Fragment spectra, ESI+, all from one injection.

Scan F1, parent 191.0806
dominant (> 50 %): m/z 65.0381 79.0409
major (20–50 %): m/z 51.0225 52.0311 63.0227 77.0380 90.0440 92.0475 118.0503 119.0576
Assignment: C10H11N2O2+; most likely C10H10N2O2 as [M+H]+. No structure assigned. (p = 0.91). It comes off at 0.5 min.
Peaks: 51.0225: C4H3+ | 63.0227: C5H3+ | 65.0381: C5H5+ | 77.0380: C6H5+ | 92.0475: C6H6N+ loss of C4H5NO2

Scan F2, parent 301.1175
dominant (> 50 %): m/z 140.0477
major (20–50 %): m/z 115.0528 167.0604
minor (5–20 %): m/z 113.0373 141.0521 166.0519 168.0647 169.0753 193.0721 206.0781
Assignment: C16H17N2O4+; most likely C16H16N2O4 as [M+H]+. No structure assigned. Likely class: Harmala alkaloids. (p = 0.96). It comes off at 1.1 min.
Candidates for C16H16N2O4 [M+H]+, with the chance of each: 3,4,5-trihydroxy-1-(9H-pyrido[3,4-b]indol-1-yl)pentan-1-one, O=C(CC(O)C(O)CO)c1nccc2c1[nH]c1ccccc12: 47% | O=C(c1nccc2c1[nH]c1ccccc12)C(O)CC(O)CO (in silico): 3% | none of these: 50%
Peaks: 113.0373: C9H5+ | 115.0528: C9H7+ | 140.0477: C10H6N+ | 167.0604: C11H7N2+ | 169.0753: C11H9N2+

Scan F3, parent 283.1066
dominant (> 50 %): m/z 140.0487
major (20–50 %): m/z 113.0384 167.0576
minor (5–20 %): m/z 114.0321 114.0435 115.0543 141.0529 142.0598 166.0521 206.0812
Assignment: C16H15N2O3+; most likely C16H14N2O3 as [M+H]+. No structure assigned. Likely class: Harmala alkaloids. (p = 0.95). It comes off at 1.1 min.
Candidates for C16H14N2O3 [M+H]+, with the chance of each: COC(=O)CCC(=O)c1nccc2c1[nH]c1ccccc12 (in silico): 6% | O=C(O)CCCC(=O)c1nccc2c1[nH]c1ccccc12 (in silico): 4% | none of these: 90%
Peaks: 113.0384: C9H5+ | 115.0543: C9H7+ | 140.0487: C10H6N+ | 206.0812: C11H12NO3+ loss of C5H3N

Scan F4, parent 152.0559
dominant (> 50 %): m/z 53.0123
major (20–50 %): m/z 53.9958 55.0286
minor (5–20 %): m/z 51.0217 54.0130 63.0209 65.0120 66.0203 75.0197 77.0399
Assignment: Ion formula C5H6N5O+; adduct and structure open. (p = 1.00). It comes off at 1.4 min.
Peaks: 53.0123: C2HN2+ loss of C3H5N3O | 53.9958: C2NO+ loss of C3H6N4 | 55.0286: C2H3N2+ loss of C3H3N3O | 65.0120: C3HN2+ loss of C2H5N3O

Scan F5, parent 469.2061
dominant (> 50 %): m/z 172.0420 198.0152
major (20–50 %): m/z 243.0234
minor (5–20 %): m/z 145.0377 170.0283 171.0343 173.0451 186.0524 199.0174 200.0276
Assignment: No annotation. It comes off at 1.5 min.

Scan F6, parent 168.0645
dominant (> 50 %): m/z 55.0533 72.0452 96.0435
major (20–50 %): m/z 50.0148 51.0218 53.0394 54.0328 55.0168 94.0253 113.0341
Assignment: C8H10NO3+; most likely C8H9NO3 as [M+H]+. No structure assigned. (p = 0.91). It comes off at 1.6 min.
Peaks: 51.0218: C4H3+ | 53.0394: C4H5+ | 54.0328: C3H4N+ | 55.0168: C3H3O+ | 55.0533: C4H7+ | 72.0452: C3H6NO+ loss of C5H4O2 | 96.0435: C5H6NO+ loss of C3H4O2

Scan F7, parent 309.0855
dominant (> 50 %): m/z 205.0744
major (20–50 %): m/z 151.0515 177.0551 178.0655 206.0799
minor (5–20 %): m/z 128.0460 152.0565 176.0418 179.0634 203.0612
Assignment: C17H13N2O4+; most likely C17H12N2O4 as [M+H]+. No structure assigned. (p = 0.93). It comes off at 1.6 min.
Candidates for C17H12N2O4 [M+H]+, with the chance of each: Flazin, O=C(O)c1cc2c([nH]c3ccccc32)c(-c2ccc(CO)o2)n1: 36% | O=C(O)C(=Cc1c[nH]c2ncccc12)c1ccc2c(c1)OCO2: 4% | none of these: 60%
Peaks: 177.0551: C10H9O3+ | 178.0655: C13H8N+ | 205.0744: C14H9N2+

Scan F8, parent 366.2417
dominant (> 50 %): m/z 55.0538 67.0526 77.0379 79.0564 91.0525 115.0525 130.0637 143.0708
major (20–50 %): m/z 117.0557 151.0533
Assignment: Ion formula C24H32NO2+; adduct and structure open. (p = 0.94). It comes off at 2.3 min.
Peaks: 55.0538: C4H7+ | 67.0526: C5H7+ | 77.0379: C6H5+ | 91.0525: C7H7+ | 115.0525: C9H7+ | 130.0637: C9H8N+ | 151.0533: C12H7+

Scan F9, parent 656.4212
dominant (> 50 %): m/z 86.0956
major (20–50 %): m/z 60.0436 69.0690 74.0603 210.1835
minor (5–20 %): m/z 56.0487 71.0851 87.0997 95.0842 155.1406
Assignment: Ion formula C32H58N5O9+; adduct and structure open. Likely class: Peptidomimetics. (p = 0.94). It comes off at 2.3 min.
Peaks: 56.0487: C3H6N+ | 60.0436: C2H6NO+ | 69.0690: C5H9+ | 71.0851: C5H11+ | 74.0603: C3H8NO+ | 86.0956: C5H12N+ | 95.0842: C7H11+ | 210.1835: C13H24NO+

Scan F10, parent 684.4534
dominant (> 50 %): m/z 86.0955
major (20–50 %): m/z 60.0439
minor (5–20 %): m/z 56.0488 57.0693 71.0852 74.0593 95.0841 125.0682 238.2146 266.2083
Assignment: Ion formula C34H62N5O9+; adduct and structure open. (p = 0.97). It comes off at 2.5 min.
Peaks: 56.0488: C3H6N+ | 57.0693: C4H9+ | 60.0439: C2H6NO+ | 71.0852: C5H11+ | 74.0593: C3H8NO+ | 86.0955: C5H12N+ | 95.0841: C7H11+ | 238.2146: C15H28NO+

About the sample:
Organism: Antarctic bacteria
MS platform: Agilent QTOF
Sample: treatment: lipopolysaccharide (LPS); medium: YES
Project: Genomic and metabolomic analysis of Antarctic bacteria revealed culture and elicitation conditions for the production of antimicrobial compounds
